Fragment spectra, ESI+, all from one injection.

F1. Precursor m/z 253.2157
253.2165 : 0.37 = C16H29O2+ (precursor), 236.2083 : 0.19, 235.2058 : 1.00 = C16H27O+ (H2O lost), 218.1971 : 0.11, 217.1945 : 0.47 = C16H25+ (2 H2O lost), 197.1545 : 0.07 = C12H21O2+ (C4H8 lost), 193.1932 : 0.10 = C14H25+ (C2H4O2 lost), 191.1770 : 0.06, 183.1372 : 0.08 = C11H19O2+ (C5H10 lost), 179.1451 : 0.10 = C12H19O+ (C4H10O lost), 175.1459 : 0.06, 171.1382 : 0.05 = C10H19O2+ (C6H10 lost), 169.1246 : 0.06, 165.1283 : 0.13 = C11H17O+ (C5H12O lost), 161.1356 : 0.09, 153.1271 : 0.04 = C10H17O+, 151.1496 : 0.06 = C11H19+, 151.1120 : 0.08 = C10H15O+, 147.1160 : 0.07, 139.1527 : 0.05, 137.1341 : 0.07 = C10H17+, 135.1168 : 0.05 = C10H15+, 133.1038 : 0.05, 125.1334 : 0.10 = C9H17+, 125.0988 : 0.06, 123.1148 : 0.07, 121.1022 : 0.09 = C9H13+, 111.1179 : 0.15 = C8H15+, 109.1019 : 0.05 = C8H13+, 107.0884 : 0.07, 97.1020 : 0.25 = C7H13+, 95.0859 : 0.10 = C7H11+, 93.0697 : 0.06 = C7H9+, 91.0556 : 0.05 = C7H7+, 83.0874 : 0.09, 81.0703 : 0.04 = C6H9+
Which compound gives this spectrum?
Composition C16H29O2+; not identified further. Estimated probability 0.99. Elutes at 332 s.

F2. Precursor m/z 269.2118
269.2115 : 0.16 = C16H29O3+ (precursor), 252.2029 : 0.07, 251.2014 : 0.50 = C16H27O2+ (H2O lost), 233.1932 : 0.08, 224.2044 : 0.05, 223.2061 : 0.34 = C15H27O+ (CH2O2 lost), 205.1957 : 0.03, 195.1433 : 0.03, 193.1248 : 0.02, 191.1774 : 0.02, 181.1277 : 0.02, 165.1299 : 0.02, 156.1109 : 0.16, 156.0792 : 0.02, 155.1074 : 1.00 = C9H15O2+, 155.0445 : 0.02, 153.1258 : 0.03, 149.1357 : 0.02, 141.1252 : 0.09, 141.0916 : 0.05 = C8H13O2+, 139.1097 : 0.02, 135.1212 : 0.03, 133.1053 : 0.02, 125.1004 : 0.02, 124.1221 : 0.02, 123.1170 : 0.04, 121.1015 : 0.03, 113.0961 : 0.03, 109.1022 : 0.04 = C8H13+, 107.0822 : 0.02, 99.0817 : 0.05 = C6H11O+, 97.0690 : 0.03, 96.0841 : 0.02, 95.0867 : 0.09 = C7H11+, 85.1051 : 0.02, 81.0687 : 0.02
What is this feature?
Composition C16H29O3+; not identified further. Estimated probability 0.95. Elutes at 341 s.

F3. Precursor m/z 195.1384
195.1392 : 1.00 = C12H19O2+ (precursor), 179.0193 : 0.01, 178.1316 : 0.04, 177.1226 : 0.08, 167.1464 : 0.02, 167.0610 : 0.01, 160.1235 : 0.02, 159.1201 : 0.12, 151.1141 : 0.02, 150.1308 : 0.02, 149.1336 : 0.18 = C11H17+ (CH2O2 lost), 149.0817 : 0.01, 139.1131 : 0.01 = C9H15O+ (C3H4O lost), 136.1198 : 0.01, 135.1178 : 0.08 = C10H15+ (C2H4O2 lost), 134.1143 : 0.01, 133.1040 : 0.07, 131.0855 : 0.03 = C10H11+ (C2H8O2 lost), 125.0963 : 0.01 = C8H13O+ (C4H6O lost), 123.1195 : 0.02, 121.1014 : 0.06 = C9H13+ (C3H6O2 lost), 117.0679 : 0.03, 113.0605 : 0.01 = C6H9O2+ (C6H10 lost), 111.0794 : 0.05 = C7H11O+ (C5H8O lost), 109.0964 : 0.01, 107.0853 : 0.04 = C8H11+ (C4H8O2 lost), 106.0801 : 0.01, 99.0837 : 0.02, 97.0656 : 0.06 = C6H9O+ (C6H10O lost), 97.0344 : 0.01, 95.0875 : 0.03, 95.0470 : 0.01, 93.0715 : 0.09 = C7H9+, 91.0540 : 0.03 = C7H7+, 83.0895 : 0.02, 81.0716 : 0.02 = C6H9+
Best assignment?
Composition C12H19O2+; not identified further. Estimated probability 1.00. Elutes at 319 s.

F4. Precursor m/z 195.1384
195.1381 : 1.00 = C12H19O2+ (precursor), 185.1032 : 0.03, 179.1485 : 0.07, 179.1080 : 0.04 = C11H15O2+ (CH4 lost), 178.1337 : 0.03, 177.1282 : 0.18 = C12H17O+ (H2O lost), 167.1464 : 0.10, 166.1143 : 0.02, 165.1332 : 0.03, 161.1347 : 0.05, 159.1176 : 0.12 = C12H15+ (2 H2O lost), 159.0989 : 0.04, 154.0791 : 0.03, 151.1125 : 0.06 = C10H15O+ (C2H4O lost), 150.1378 : 0.06, 149.1325 : 0.40 = C11H17+ (CH2O2 lost), 139.1170 : 0.03, 137.1205 : 0.05, 135.1211 : 0.08, 133.1043 : 0.11, 124.9935 : 0.03, 121.0982 : 0.03, 119.0861 : 0.05 = C9H11+ (C3H8O2 lost), 113.0960 : 0.03 = C7H13O+ (C5H6O lost), 111.0751 : 0.03, 108.0937 : 0.03, 107.0911 : 0.07, 107.0724 : 0.03, 105.0751 : 0.03, 101.0611 : 0.03 = C5H9O2+ (C7H10 lost), 97.0669 : 0.07, 95.0537 : 0.03, 93.0717 : 0.06 = C7H9+, 91.0508 : 0.02, 85.0644 : 0.03 = C5H9O+, 79.0452 : 0.03
What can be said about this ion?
Composition C12H19O2+; not identified further. Estimated probability 0.94. Elutes at 309 s.

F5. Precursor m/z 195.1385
195.1384 : 1.00 = C12H19O2+ (precursor), 185.0751 : 0.02, 177.1315 : 0.10, 177.0919 : 0.02, 176.1282 : 0.02, 167.1060 : 0.03 = C10H15O2+ (C2H4 lost), 161.1334 : 0.02, 160.1211 : 0.03, 159.1161 : 0.12 = C12H15+ (2 H2O lost), 159.0939 : 0.02, 158.1094 : 0.02, 149.1329 : 0.21 = C11H17+ (CH2O2 lost), 139.0779 : 0.02, 135.1188 : 0.06, 134.1094 : 0.02, 133.1011 : 0.03 = C10H13+ (C2H6O2 lost), 133.0551 : 0.02, 131.0882 : 0.02, 131.0409 : 0.02, 125.0918 : 0.02, 121.1011 : 0.02 = C9H13+ (C3H6O2 lost), 121.0878 : 0.02, 117.0714 : 0.07 = C9H9+ (C3H10O2 lost), 113.0825 : 0.02, 113.0609 : 0.02 = C6H9O2+ (C6H10 lost), 111.0821 : 0.04 = C7H11O+ (C5H8O lost), 109.1055 : 0.02, 107.0876 : 0.02, 107.0392 : 0.02, 99.0828 : 0.02, 97.0658 : 0.04 = C6H9O+ (C6H10O lost), 97.0274 : 0.02 = C5H5O2+ (C7H14 lost), 95.0866 : 0.11 = C7H11+, 93.0698 : 0.11 = C7H9+, 91.0559 : 0.06 = C7H7+, 81.0677 : 0.04
Annotation?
Composition C12H19O2+; not identified further. Estimated probability 1.00. Elutes at 315 s.

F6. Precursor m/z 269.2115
252.2327 : 0.03, 252.1981 : 0.17, 251.2014 : 1.00 = C16H27O2+ (H2O lost), 233.1962 : 0.06, 233.1552 : 0.02, 223.2037 : 0.10 = C15H27O+ (CH2O2 lost), 215.1819 : 0.03, 215.1381 : 0.03, 209.1549 : 0.04, 195.1443 : 0.02, 193.1325 : 0.05, 177.1269 : 0.03, 173.1176 : 0.02, 168.1434 : 0.03, 167.1366 : 0.04, 159.1241 : 0.04, 157.1122 : 0.02, 155.1110 : 0.04, 153.1323 : 0.03, 141.0924 : 0.26 = C8H13O2+, 141.0445 : 0.03, 135.1173 : 0.05 = C10H15+, 133.1018 : 0.05 = C10H13+, 127.1155 : 0.04, 125.0908 : 0.04, 123.1200 : 0.03, 121.1028 : 0.04 = C9H13+, 117.0701 : 0.02, 113.1021 : 0.03, 109.1021 : 0.08 = C8H13+, 109.0733 : 0.03, 99.0814 : 0.05 = C6H11O+, 95.0878 : 0.12, 93.0696 : 0.04 = C7H9+, 91.0557 : 0.04 = C7H7+, 85.0682 : 0.04
What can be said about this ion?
Likely formula C16H28O3 ([M+H]+, ion C16H29O3+). Estimated probability 0.71. Elutes at 339 s.
Structure candidates for C16H28O3 [M+H]+, most likely first: NP45, CC1(C)CCCC2(C)C1CCC(C)(O)C2CC(=O)O (0.14); none of these (0.86)

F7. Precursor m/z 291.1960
291.1956 : 1.00 = C18H27O3+ (precursor), 289.1854 : 0.04, 275.1928 : 0.09, 274.1918 : 0.02, 273.1844 : 0.16 = C18H25O2+ (H2O lost), 257.1932 : 0.03, 246.1902 : 0.05, 246.1567 : 0.02, 245.1904 : 0.13 = C17H25O+ (CH2O2 lost), 227.1866 : 0.03, 219.1454 : 0.03, 207.1395 : 0.03 = C13H19O2+ (C5H8O lost), 206.1492 : 0.02, 194.1259 : 0.04, 193.1232 : 0.29 = C12H17O2+ (C6H10O lost), 193.0872 : 0.03 = C11H13O3+ (C7H14 lost), 191.1186 : 0.02, 179.1085 : 0.09 = C11H15O2+, 177.1273 : 0.05 = C12H17O+, 177.0909 : 0.05 = C11H13O2+, 175.1078 : 0.13, 163.1041 : 0.02, 161.1326 : 0.05 = C12H17+, 161.0938 : 0.02, 159.1165 : 0.02 = C12H15+, 151.1168 : 0.11, 145.1002 : 0.02 = C11H13+, 143.0792 : 0.02, 141.0945 : 0.02, 133.1006 : 0.03 = C10H13+, 133.0675 : 0.03, 100.0842 : 0.03, 99.0787 : 0.09 = C6H11O+, 97.0685 : 0.02, 95.0489 : 0.03 = C6H7O+, 91.0555 : 0.06 = C7H7+
Which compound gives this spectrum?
Composition C18H27O3+; not identified further. Estimated probability 0.95. Elutes at 317 s.

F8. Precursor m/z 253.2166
253.2159 : 0.45 = C16H29O2+ (precursor), 237.1858 : 0.16 = C15H25O2+ (CH4 lost), 237.1568 : 0.13, 236.2107 : 0.30, 236.1775 : 0.06, 235.2059 : 1.00 = C16H27O+ (H2O lost), 235.1339 : 0.08, 218.1987 : 0.11, 217.1956 : 0.45 = C16H25+ (2 H2O lost), 193.1959 : 0.12 = C14H25+ (C2H4O2 lost), 191.1845 : 0.08, 183.1404 : 0.08, 180.1543 : 0.06, 165.1318 : 0.12, 161.1303 : 0.14, 157.1157 : 0.06, 153.1299 : 0.08, 151.1045 : 0.07, 149.1275 : 0.10, 143.1114 : 0.08, 139.0930 : 0.06, 137.1285 : 0.08, 133.1029 : 0.20 = C10H13+, 125.1269 : 0.08, 121.0924 : 0.07, 119.0890 : 0.08, 111.1166 : 0.20 = C8H15+, 111.0803 : 0.07 = C7H11O+, 109.1054 : 0.06, 107.0888 : 0.19, 99.0806 : 0.14 = C6H11O+, 99.0457 : 0.05 = C5H7O2+, 97.1010 : 0.20 = C7H13+, 97.0636 : 0.07 = C6H9O+, 95.0844 : 0.15 = C7H11+, 81.0681 : 0.09
What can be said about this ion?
Composition C16H29O2+; not identified further. Estimated probability 0.99. Elutes at 328 s.

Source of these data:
Organism or sample type: Homo sapiens
Acquired on: maXis
Preparation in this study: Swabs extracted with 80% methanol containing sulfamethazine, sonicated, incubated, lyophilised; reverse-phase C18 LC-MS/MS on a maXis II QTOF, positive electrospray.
Material: skin swab
Treatment: decomposition of donor body outdoors
Method: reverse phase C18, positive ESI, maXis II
Clinical group: deceased
Extract: 80% methanol
Dataset: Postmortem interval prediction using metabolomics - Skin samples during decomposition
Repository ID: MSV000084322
